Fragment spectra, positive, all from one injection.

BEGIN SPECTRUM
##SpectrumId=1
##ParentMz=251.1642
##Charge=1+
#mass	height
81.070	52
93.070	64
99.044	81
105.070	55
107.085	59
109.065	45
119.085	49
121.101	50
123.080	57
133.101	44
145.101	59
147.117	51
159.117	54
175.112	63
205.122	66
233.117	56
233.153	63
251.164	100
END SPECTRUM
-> Composition C15H23O3+; not identified further. Confidence 1.00. It comes off at 217 s.
Assigned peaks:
81.070 = C6H9+
93.070 = C7H9+
99.044 = C5H7O2+
105.070 = C8H9+
107.085 = C8H11+
109.065 = C7H9O+
119.085 = C9H11+
121.101 = C9H13+
123.080 = C8H11O+
133.101 = C10H13+
145.101 = C11H13+
147.117 = C11H15+
159.117 = C12H15+ loss of C3H8O3
175.112 = C12H15O+ loss of C3H8O2
205.122 = C13H17O2+ loss of C2H6O
233.153 = C15H21O2+ loss of H2O
251.164 = precursor

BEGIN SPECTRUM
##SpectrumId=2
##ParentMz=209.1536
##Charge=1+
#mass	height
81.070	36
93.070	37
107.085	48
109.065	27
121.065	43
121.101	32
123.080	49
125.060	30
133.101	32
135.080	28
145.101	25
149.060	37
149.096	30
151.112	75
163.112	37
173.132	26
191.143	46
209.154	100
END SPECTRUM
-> Composition C13H21O2+; not identified further. Confidence 1.00. It comes off at 218 s.
Assigned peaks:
81.070 = C6H9+
93.070 = C7H9+
107.085 = C8H11+
109.065 = C7H9O+
121.065 = C8H9O+ loss of C5H12O
121.101 = C9H13+ loss of C4H8O2
123.080 = C8H11O+ loss of C5H10O
125.060 = C7H9O2+ loss of C6H12
133.101 = C10H13+ loss of C3H8O2
135.080 = C9H11O+ loss of C4H10O
145.101 = C11H13+ loss of C2H8O2
149.096 = C10H13O+ loss of C3H8O
151.112 = C10H15O+ loss of C3H6O
163.112 = C11H15O+ loss of C2H6O
173.132 = C13H17+ loss of 2 H2O
191.143 = C13H19O+ loss of H2O
209.154 = precursor

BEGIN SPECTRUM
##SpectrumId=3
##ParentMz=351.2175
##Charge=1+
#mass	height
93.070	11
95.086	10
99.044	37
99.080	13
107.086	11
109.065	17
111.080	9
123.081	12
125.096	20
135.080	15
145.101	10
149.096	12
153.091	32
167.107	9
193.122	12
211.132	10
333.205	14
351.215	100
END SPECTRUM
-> Ion C20H31O5+, likely [M+H]+ of C20H30O5; structure open. Confidence 0.74. It comes off at 219 s.
Assigned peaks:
93.070 = C7H9+
95.086 = C7H11+
99.044 = C5H7O2+
99.080 = C6H11O+
107.086 = C8H11+
109.065 = C7H9O+
111.080 = C7H11O+
123.081 = C8H11O+
125.096 = C8H13O+
135.080 = C9H11O+
145.101 = C11H13+
149.096 = C10H13O+
153.091 = C9H13O2+
167.107 = C10H15O2+
193.122 = C12H17O2+
211.132 = C12H19O3+
333.205 = C20H29O4+ loss of H2O
351.215 = precursor

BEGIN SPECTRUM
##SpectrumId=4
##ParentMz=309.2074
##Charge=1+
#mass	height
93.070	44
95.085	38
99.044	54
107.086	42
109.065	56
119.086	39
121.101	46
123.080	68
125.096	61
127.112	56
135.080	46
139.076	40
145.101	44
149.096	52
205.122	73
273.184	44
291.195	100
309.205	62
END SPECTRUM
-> Composition C18H29O4+; not identified further. Confidence 0.99. It comes off at 219 s.
Assigned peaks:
93.070 = C7H9+
95.085 = C7H11+
99.044 = C5H7O2+
107.086 = C8H11+
109.065 = C7H9O+
119.086 = C9H11+
121.101 = C9H13+
123.080 = C8H11O+
125.096 = C8H13O+
127.112 = C8H15O+
135.080 = C9H11O+
139.076 = C8H11O2+
145.101 = C11H13+
149.096 = C10H13O+
205.122 = C13H17O2+
273.184 = C18H25O2+ loss of 2 H2O
291.195 = C18H27O3+ loss of H2O
309.205 = precursor

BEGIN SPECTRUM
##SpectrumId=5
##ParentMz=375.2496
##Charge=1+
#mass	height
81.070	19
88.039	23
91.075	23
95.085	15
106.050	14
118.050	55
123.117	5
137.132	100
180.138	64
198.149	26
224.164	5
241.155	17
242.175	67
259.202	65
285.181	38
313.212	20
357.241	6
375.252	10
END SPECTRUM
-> Ion C18H35N2O6+, likely [M+H]+ of C18H34N2O6; structure open. Confidence 0.93. It comes off at 221 s.
Assigned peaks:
81.070 = C6H9+
88.039 = C3H6NO2+
91.075 = C4H11O2+
95.085 = C7H11+
106.050 = C3H8NO3+
118.050 = C4H8NO3+
123.117 = C9H15+
137.132 = C10H17+
180.138 = C11H18NO+
198.149 = C11H20NO2+
224.164 = C13H22NO2+
241.155 = C12H21N2O3+
242.175 = C13H24NO3+
259.202 = C13H27N2O3+
285.181 = C14H25N2O4+ loss of C4H10O2
313.212 = C16H29N2O4+ loss of C2H6O2
375.252 = precursor

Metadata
Species named by the depositors: Homo sapiens
Acquired on: Q Exactive
Material: surface swab
Extract: ethanol
Setting: house
Project: Homechem LCMS data
Keywords: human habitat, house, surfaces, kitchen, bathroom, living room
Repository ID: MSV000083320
